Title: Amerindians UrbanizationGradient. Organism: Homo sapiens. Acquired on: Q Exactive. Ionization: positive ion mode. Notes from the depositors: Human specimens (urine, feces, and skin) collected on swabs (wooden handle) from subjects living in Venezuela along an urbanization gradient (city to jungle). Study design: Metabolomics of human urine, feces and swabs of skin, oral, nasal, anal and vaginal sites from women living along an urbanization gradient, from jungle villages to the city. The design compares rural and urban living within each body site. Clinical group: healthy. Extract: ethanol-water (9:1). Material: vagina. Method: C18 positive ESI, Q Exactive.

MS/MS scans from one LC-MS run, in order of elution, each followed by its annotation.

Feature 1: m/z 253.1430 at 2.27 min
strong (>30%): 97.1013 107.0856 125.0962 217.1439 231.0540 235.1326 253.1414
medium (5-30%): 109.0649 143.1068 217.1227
Unassigned.

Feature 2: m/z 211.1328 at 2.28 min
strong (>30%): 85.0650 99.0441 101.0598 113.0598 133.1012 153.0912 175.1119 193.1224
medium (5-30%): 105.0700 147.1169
The ion is C12H19O3+.
Peak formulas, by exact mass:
- 85.0650 C5H9O+
- 99.0441 C5H7O2+
- 101.0598 C5H9O2+
- 105.0700 C8H9+
- 113.0598 C6H9O2+
- 147.1169 C11H15+
- 153.0912 C9H13O2+
- 175.1119 C12H15O+
- 193.1224 C12H17O2+

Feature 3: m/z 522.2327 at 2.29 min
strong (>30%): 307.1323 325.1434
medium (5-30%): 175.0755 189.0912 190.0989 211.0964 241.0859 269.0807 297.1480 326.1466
Likely formula C26H32O10 ([M+NH4]+, ion C26H36NO10+).
Peak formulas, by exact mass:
- 175.0755 C11H11O2+
- 189.0912 C12H13O2+
- 211.0964 C11H15O4+
- 241.0859 C15H13O3+
- 269.0807 C16H13O4+
- 297.1480 C19H21O3+
- 325.1434 C20H21O4+

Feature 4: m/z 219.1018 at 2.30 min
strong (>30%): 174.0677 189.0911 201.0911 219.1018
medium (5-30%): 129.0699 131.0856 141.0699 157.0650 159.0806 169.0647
The ion is C13H15O3+.
Peak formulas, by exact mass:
- 129.0699 C10H9+
- 131.0856 C10H11+
- 141.0699 C11H9+
- 157.0650 C11H9O+
- 159.0806 C11H11O+
- 169.0647 C12H9O+
- 174.0677 C11H10O2+•
- 189.0911 C12H13O2+
- 201.0911 C13H13O2+
- 219.1018 C13H15O3+ (precursor)

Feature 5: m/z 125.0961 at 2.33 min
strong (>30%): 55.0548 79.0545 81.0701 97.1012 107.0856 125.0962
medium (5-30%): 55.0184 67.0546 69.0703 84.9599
The ion is C8H13O+. Possibly formed in the source.
Peak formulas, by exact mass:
- 55.0184 C3H3O+
- 55.0548 C4H7+
- 67.0546 C5H7+
- 69.0703 C5H9+
- 79.0545 C6H7+
- 81.0701 C6H9+
- 97.1012 C7H13+
- 107.0856 C8H11+

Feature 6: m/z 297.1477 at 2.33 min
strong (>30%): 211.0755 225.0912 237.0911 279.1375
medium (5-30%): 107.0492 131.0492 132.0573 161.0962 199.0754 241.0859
Likely formula C19H20O3 ([M+H]+, ion C19H21O3+).
Peak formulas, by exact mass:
- 107.0492 C7H7O+
- 131.0492 C9H7O+
- 132.0573 C9H8O+•
- 161.0962 C11H13O+
- 199.0754 C13H11O2+
- 211.0755 C14H11O2+
- 225.0912 C15H13O2+
- 237.0911 C16H13O2+
- 241.0859 C15H13O3+
- 279.1375 C19H19O2+
Possible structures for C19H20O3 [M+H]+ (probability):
- 0.06 Acerogenin L, O=C1CCCCc2ccc(cc2)Oc2cc(ccc2O)CC1
- 0.04 Oc1ccc2cc1Oc1ccc(cc1)CCC(O)CCC=C2 (in silico)
- 0.90 not listed

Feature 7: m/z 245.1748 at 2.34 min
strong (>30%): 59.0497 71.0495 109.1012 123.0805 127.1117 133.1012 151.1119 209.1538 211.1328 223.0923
Likely formula C13H24O4 ([M+H]+, ion C13H25O4+).
Peak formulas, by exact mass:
- 59.0497 C3H7O+
- 71.0495 C4H7O+
- 109.1012 C8H13+
- 127.1117 C8H15O+
- 151.1119 C10H15O+
- 209.1538 C13H21O2+
- 211.1328 C12H19O3+

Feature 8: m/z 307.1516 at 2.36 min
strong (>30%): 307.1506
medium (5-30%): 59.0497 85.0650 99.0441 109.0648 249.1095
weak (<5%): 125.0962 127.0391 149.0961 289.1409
Likely formula C15H24O5 ([M+Na]+, ion C15H24NaO5+).
Peak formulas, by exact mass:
- 59.0497 C3H7O+
- 85.0650 C5H9O+
- 99.0441 C5H7O2+
- 109.0648 C7H9O+
- 127.0391 C6H7O3+
- 149.0961 C10H13O+
- 249.1095 C12H18NaO4+
- 289.1409 C15H22NaO4+
- 307.1506 C15H24NaO5+ (precursor)

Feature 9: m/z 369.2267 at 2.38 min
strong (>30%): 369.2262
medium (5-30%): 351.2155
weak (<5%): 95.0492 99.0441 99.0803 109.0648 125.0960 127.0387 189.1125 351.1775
Precursor ion composition C20H33O6+; no structure assigned.
Peak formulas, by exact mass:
- 95.0492 C6H7O+
- 99.0441 C5H7O2+
- 99.0803 C6H11O+
- 109.0648 C7H9O+
- 127.0387 C6H7O3+
- 189.1125 C9H17O4+
- 351.2155 C20H31O5+
- 369.2262 C20H33O6+ (precursor)

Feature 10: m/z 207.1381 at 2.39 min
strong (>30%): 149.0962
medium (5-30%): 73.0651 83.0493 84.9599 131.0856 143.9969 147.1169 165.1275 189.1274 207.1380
The ion is C13H19O2+. Possibly formed in the source.
Peak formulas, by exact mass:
- 73.0651 C4H9O+
- 83.0493 C5H7O+
- 131.0856 C10H11+
- 147.1169 C11H15+
- 149.0962 C10H13O+
- 165.1275 C11H17O+
- 189.1274 C13H17O+
- 207.1380 C13H19O2+ (precursor)

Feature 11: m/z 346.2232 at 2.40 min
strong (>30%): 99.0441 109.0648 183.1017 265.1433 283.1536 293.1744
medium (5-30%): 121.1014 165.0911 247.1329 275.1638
Likely formula C17H28O6 ([M+NH4]+, ion C17H32NO6+).
Peak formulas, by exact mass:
- 99.0441 C5H7O2+
- 109.0648 C7H9O+
- 165.0911 C10H13O2+
- 183.1017 C10H15O3+
- 247.1329 C15H19O3+
- 265.1433 C15H21O4+
- 275.1638 C17H23O3+
- 283.1536 C15H23O5+
- 293.1744 C17H25O4+

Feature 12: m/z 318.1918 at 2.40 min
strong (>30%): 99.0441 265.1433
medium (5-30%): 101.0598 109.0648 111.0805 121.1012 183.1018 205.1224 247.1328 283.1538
Likely formula C15H24O6 ([M+NH4]+, ion C15H28NO6+).
Peak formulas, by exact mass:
- 99.0441 C5H7O2+
- 101.0598 C5H9O2+
- 109.0648 C7H9O+
- 111.0805 C7H11O+
- 183.1018 C10H15O3+
- 205.1224 C13H17O2+
- 247.1328 C15H19O3+
- 265.1433 C15H21O4+
- 283.1538 C15H23O5+

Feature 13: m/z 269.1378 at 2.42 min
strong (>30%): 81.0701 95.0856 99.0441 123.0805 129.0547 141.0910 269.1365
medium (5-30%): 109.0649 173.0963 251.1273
The ion is C14H21O5+.
Peak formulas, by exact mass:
- 81.0701 C6H9+
- 95.0856 C7H11+
- 99.0441 C5H7O2+
- 109.0649 C7H9O+
- 129.0547 C6H9O3+
- 141.0910 C8H13O2+
- 173.0963 C12H13O+
- 251.1273 C14H19O4+
- 269.1365 C14H21O5+ (precursor)

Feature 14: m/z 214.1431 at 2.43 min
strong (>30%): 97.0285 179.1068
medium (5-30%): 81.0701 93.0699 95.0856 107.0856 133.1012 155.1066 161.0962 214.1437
The ion is C11H20NO3+.
Peak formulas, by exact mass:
- 81.0701 C6H9+
- 93.0699 C7H9+
- 95.0856 C7H11+
- 97.0285 C5H5O2+
- 107.0856 C8H11+
- 155.1066 C9H15O2+
- 161.0962 C11H13O+
- 179.1068 C11H15O2+
- 214.1437 C11H20NO3+ (precursor)

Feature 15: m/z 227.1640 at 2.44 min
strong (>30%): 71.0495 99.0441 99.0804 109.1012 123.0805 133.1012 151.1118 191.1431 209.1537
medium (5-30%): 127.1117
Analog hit: 7-methylidene-10-oxo-4-propan-2-ylundec-5-enoic acid | C=C(C=CC(CCC(=O)O)C(C)C)CCC(C)=O | [M+H]+ | delta -26.0157 | -C2H2. Formula C13H22O3, [M+H]+. The link is tentative.
Peak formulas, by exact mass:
- 71.0495 C4H7O+
- 99.0441 C5H7O2+
- 109.1012 C8H13+
- 127.1117 C8H15O+
- 151.1118 C10H15O+
- 191.1431 C13H19O+
- 209.1537 C13H21O2+

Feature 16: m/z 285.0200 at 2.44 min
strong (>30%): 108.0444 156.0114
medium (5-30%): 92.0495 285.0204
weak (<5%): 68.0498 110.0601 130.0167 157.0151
[M+H]+ of Sulfachloropyridazine (C10H9ClN4O2S); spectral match. Nc1ccc(S(=O)(=O)Nc2ccc(Cl)nn2)cc1 Could also be Sulfaclozine (Nc1ccc(S(=O)(=O)Nc2cncc(Cl)n2)cc1).
Peak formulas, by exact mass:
- 68.0498 C4H6N+
- 92.0495 C6H6N+
- 108.0444 C6H6NO+
- 110.0601 C6H8NO+
- 130.0167 C4H5ClN3+
- 156.0114 C6H6NO2S+
- 285.0204 C10H10ClN4O2S+ (precursor)

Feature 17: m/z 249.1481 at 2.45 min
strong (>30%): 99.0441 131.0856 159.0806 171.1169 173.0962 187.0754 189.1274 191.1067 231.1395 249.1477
The ion is C15H21O3+.
Peak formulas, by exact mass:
- 99.0441 C5H7O2+
- 131.0856 C10H11+
- 159.0806 C11H11O+
- 171.1169 C13H15+
- 173.0962 C12H13O+
- 187.0754 C12H11O2+
- 189.1274 C13H17O+
- 191.1067 C12H15O2+
- 249.1477 C15H21O3+ (precursor)

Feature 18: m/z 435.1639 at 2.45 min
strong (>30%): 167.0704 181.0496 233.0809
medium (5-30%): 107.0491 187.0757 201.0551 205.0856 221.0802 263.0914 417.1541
Likely formula C22H26O9 ([M+H]+, ion C22H27O9+). Class: Furanoid lignans.
Peak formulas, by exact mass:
- 107.0491 C7H7O+
- 167.0704 C9H11O3+
- 181.0496 C9H9O4+
- 187.0757 C12H11O2+
- 201.0551 C12H9O3+
- 205.0856 C12H13O3+
- 221.0802 C12H13O4+
- 233.0809 C13H13O4+
- 263.0914 C14H15O5+
- 417.1541 C22H25O8+
Possible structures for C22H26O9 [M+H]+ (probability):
- 0.45 Ciwujiatone, COc1cc(C(=O)C2COC(c3cc(OC)c(O)c(OC)c3)C2CO)cc(OC)c1O
- 0.03 COc1cc(C2OCC3C2COC3(O)c2cc(OC)c(O)c(OC)c2)cc(OC)c1O (in silico)
- 0.52 not listed

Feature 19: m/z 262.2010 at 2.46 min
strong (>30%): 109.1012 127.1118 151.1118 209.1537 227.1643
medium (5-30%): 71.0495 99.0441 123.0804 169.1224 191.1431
Likely formula C13H24O4 ([M+NH4]+, ion C13H28NO4+).
Peak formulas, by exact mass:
- 71.0495 C4H7O+
- 99.0441 C5H7O2+
- 109.1012 C8H13+
- 127.1118 C8H15O+
- 151.1118 C10H15O+
- 169.1224 C10H17O2+
- 191.1431 C13H19O+
- 209.1537 C13H21O2+
- 227.1643 C13H23O3+
Possible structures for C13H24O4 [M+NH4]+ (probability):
- 0.11 CC(=O)CCC(O)C1(C)CCC(C(C)(C)O)O1
- 0.89 not listed

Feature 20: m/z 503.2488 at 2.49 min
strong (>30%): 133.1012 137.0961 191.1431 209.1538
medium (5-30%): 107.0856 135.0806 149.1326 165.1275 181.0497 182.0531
The ion is C24H39O11+. Class: Fatty Acyls.
Peak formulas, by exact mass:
- 107.0856 C8H11+
- 137.0961 C9H13O+
- 149.1326 C11H17+
- 165.1275 C11H17O+
- 181.0497 C9H9O4+
- 191.1431 C13H19O+
- 209.1538 C13H21O2+

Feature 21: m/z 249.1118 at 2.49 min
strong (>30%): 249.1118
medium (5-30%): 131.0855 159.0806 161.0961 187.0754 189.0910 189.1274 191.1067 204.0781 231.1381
The ion is C14H17O4+.
Peak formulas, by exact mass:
- 131.0855 C10H11+
- 159.0806 C11H11O+
- 161.0961 C11H13O+
- 187.0754 C12H11O2+
- 189.0910 C12H13O2+
- 191.1067 C12H15O2+
- 204.0781 C12H12O3+•
- 249.1118 C14H17O4+ (precursor)

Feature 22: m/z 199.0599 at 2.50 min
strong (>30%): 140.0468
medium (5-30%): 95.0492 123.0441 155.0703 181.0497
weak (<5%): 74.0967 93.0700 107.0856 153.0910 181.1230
C9H10O5, [M+H]+: Syringic acid or an isomer (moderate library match). COc1cc(C(=O)O)cc(OC)c1O.
Peak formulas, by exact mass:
- 95.0492 C6H7O+
- 123.0441 C7H7O2+
- 140.0468 C7H8O3+•
- 155.0703 C8H11O3+
- 181.0497 C9H9O4+

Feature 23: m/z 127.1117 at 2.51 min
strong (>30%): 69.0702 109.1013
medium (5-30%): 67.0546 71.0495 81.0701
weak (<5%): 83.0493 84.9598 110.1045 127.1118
The ion is C8H15O+.
Peak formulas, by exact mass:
- 67.0546 C5H7+
- 69.0702 C5H9+
- 71.0495 C4H7O+
- 81.0701 C6H9+
- 83.0493 C5H7O+
- 109.1013 C8H13+
- 127.1118 C8H15O+ (precursor)

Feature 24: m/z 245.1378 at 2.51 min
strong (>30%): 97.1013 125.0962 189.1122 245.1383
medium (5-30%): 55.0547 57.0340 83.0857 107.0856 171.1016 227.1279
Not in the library, but it fragments like Diethyl 2-methyl-3-oxosuccinate (CCOC(=O)C(=O)C(C)C(=O)OCC) offset by +42.0470 = +C3H6. Ion C12H21O5+, neutral C12H20O5. Treat the relationship as a lead only.
Peak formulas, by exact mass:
- 55.0547 C4H7+
- 57.0340 C3H5O+
- 83.0857 C6H11+
- 97.1013 C7H13+
- 107.0856 C8H11+
- 171.1016 C9H15O3+
- 189.1122 C9H17O4+
- 245.1383 C12H21O5+ (precursor)

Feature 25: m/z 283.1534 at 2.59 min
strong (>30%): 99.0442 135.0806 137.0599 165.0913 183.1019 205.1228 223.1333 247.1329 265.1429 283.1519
Unassigned.

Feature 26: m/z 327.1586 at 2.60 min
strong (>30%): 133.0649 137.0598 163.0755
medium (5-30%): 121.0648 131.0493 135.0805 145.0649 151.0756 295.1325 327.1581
The ion is C20H23O4+.
Peak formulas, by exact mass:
- 121.0648 C8H9O+
- 131.0493 C9H7O+
- 133.0649 C9H9O+
- 137.0598 C8H9O2+
- 145.0649 C10H9O+
- 151.0756 C9H11O2+
- 163.0755 C10H11O2+
- 295.1325 C19H19O3+
- 327.1581 C20H23O4+ (precursor)

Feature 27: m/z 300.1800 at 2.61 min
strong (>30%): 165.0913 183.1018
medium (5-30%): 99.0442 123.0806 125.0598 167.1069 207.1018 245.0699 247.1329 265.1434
Likely formula C15H22O5 ([M+NH4]+, ion C15H26NO5+).
Peak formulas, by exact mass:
- 99.0442 C5H7O2+
- 125.0598 C7H9O2+
- 165.0913 C10H13O2+
- 167.1069 C10H15O2+
- 183.1018 C10H15O3+
- 207.1018 C12H15O3+
- 247.1329 C15H19O3+
- 265.1434 C15H21O4+

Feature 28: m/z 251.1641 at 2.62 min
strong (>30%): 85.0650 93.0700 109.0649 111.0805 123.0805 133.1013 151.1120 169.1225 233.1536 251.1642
The ion is C15H23O3+.
Peak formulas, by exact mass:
- 85.0650 C5H9O+
- 93.0700 C7H9+
- 109.0649 C7H9O+
- 111.0805 C7H11O+
- 151.1120 C10H15O+
- 169.1225 C10H17O2+
- 233.1536 C15H21O2+
- 251.1642 C15H23O3+ (precursor)

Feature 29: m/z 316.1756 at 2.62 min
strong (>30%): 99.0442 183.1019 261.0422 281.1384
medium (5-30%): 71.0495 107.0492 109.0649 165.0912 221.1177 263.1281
Likely formula C15H22O6 ([M+NH4]+, ion C15H26NO6+).
Peak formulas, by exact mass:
- 71.0495 C4H7O+
- 99.0442 C5H7O2+
- 107.0492 C7H7O+
- 109.0649 C7H9O+
- 165.0912 C10H13O2+
- 183.1019 C10H15O3+
- 221.1177 C13H17O3+
- 263.1281 C15H19O4+
- 281.1384 C15H21O5+

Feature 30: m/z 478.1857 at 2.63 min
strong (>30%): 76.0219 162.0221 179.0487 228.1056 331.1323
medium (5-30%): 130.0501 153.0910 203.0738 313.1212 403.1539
Likely formula C19H31N3O9S ([M+H]+, ion C19H32N3O9S+).
Peak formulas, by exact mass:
- 76.0219 C2H6NS+
- 130.0501 C5H8NO3+
- 153.0910 C9H13O2+
- 162.0221 C5H8NO3S+
- 203.0738 C9H15O3S+
- 228.1056 C11H18NO2S+
- 313.1212 C14H21N2O4S+
- 331.1323 C14H23N2O5S+
- 403.1539 C17H27N2O7S+
Possible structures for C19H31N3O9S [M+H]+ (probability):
- 0.05 CCCCCC(=O)C(CC(=O)O)SCC(NC(=O)CCC(N)C(=O)O)C(=O)NCC(=O)O (in silico)
- 0.04 NC(CCC(=O)NC(CSC1CC(=O)OC1CCCCCO)C(=O)NCC(=O)O)C(=O)O (in silico)
- 0.03 CCCCCC(=O)CC(SCC(NC(=O)CCC(N)C(=O)O)C(=O)NCC(=O)O)C(=O)O (in silico)
- 0.88 not listed

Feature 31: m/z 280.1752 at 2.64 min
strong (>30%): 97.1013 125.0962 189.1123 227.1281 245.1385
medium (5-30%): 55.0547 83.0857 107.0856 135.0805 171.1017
Likely formula C12H22O6 ([M+NH4]+, ion C12H26NO6+).
Peak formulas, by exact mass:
- 55.0547 C4H7+
- 83.0857 C6H11+
- 97.1013 C7H13+
- 107.0856 C8H11+
- 171.1017 C9H15O3+
- 189.1123 C9H17O4+
- 227.1281 C12H19O4+
- 245.1385 C12H21O5+

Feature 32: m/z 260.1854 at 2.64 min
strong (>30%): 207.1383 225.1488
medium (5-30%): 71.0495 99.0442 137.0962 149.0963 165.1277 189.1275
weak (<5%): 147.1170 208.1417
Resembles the [M+NH4]+ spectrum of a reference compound (CC(C)(O)C1CC=C(CCO)C(O)C1, m/z 218.1751); the precursor differs by +C2H2O. That gives C13H22O4 ([M+NH4]+). The formula is firmer than the structure.
Peak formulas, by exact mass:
- 137.0962 C9H13O+
- 147.1170 C11H15+
- 149.0963 C10H13O+
- 165.1277 C11H17O+
- 189.1275 C13H17O+
- 207.1383 C13H19O2+
- 225.1488 C13H21O3+

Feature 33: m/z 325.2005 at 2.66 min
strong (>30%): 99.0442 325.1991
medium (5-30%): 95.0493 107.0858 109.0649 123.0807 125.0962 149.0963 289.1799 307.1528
No annotation.

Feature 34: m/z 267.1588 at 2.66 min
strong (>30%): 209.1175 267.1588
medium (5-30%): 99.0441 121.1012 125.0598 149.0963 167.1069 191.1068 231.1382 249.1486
The ion is C15H23O4+.
Peak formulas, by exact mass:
- 99.0441 C5H7O2+
- 125.0598 C7H9O2+
- 149.0963 C10H13O+
- 167.1069 C10H15O2+
- 191.1068 C12H15O2+
- 209.1175 C12H17O3+
- 231.1382 C15H19O2+
- 249.1486 C15H21O3+
- 267.1588 C15H23O4+ (precursor)

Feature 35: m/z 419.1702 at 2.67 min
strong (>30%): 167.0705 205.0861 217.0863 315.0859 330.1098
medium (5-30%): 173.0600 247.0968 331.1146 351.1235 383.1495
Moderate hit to syringaresinol, COc1cc(C2OCC3C(c4cc(OC)c(O)c(OC)c4)OCC23)cc(OC)c1O; C22H26O8 as [M+H]+. The formula is firmer than the structure.
Peak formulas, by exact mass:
- 167.0705 C9H11O3+
- 173.0600 C11H9O2+
- 205.0861 C12H13O3+
- 217.0863 C13H13O3+
- 247.0968 C14H15O4+
- 315.0859 C17H15O6+
- 330.1098 C18H18O6+•
- 351.1235 C21H19O5+

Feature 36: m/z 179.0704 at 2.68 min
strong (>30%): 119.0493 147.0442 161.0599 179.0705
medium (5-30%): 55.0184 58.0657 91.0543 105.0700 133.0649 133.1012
Level 2: Coniferyl aldehyde | C10H10O3 | [M+H]+ | COc1cc(C=CC=O)ccc1O.
Peak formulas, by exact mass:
- 55.0184 C3H3O+
- 91.0543 C7H7+ benzyl/tropylium
- 105.0700 C8H9+
- 119.0493 C8H7O+
- 133.0649 C9H9O+
- 147.0442 C9H7O2+ coumaroyl acylium
- 161.0599 C10H9O2+
- 179.0705 C10H11O3+ (precursor)

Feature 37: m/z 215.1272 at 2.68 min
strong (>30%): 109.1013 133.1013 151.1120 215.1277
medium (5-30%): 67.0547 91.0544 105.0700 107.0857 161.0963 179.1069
The ion is C11H19O4+.
Peak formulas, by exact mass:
- 67.0547 C5H7+
- 91.0544 C7H7+
- 105.0700 C8H9+
- 107.0857 C8H11+
- 109.1013 C8H13+
- 151.1120 C10H15O+
- 161.0963 C11H13O+
- 179.1069 C11H15O2+
- 215.1277 C11H19O4+ (precursor)

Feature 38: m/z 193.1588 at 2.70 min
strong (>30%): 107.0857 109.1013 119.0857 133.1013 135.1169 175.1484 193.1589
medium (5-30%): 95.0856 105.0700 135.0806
The ion is C13H21O+.
Peak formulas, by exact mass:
- 95.0856 C7H11+
- 105.0700 C8H9+
- 107.0857 C8H11+
- 109.1013 C8H13+
- 119.0857 C9H11+
- 135.1169 C10H15+
- 175.1484 C13H19+
- 193.1589 C13H21O+ (precursor)
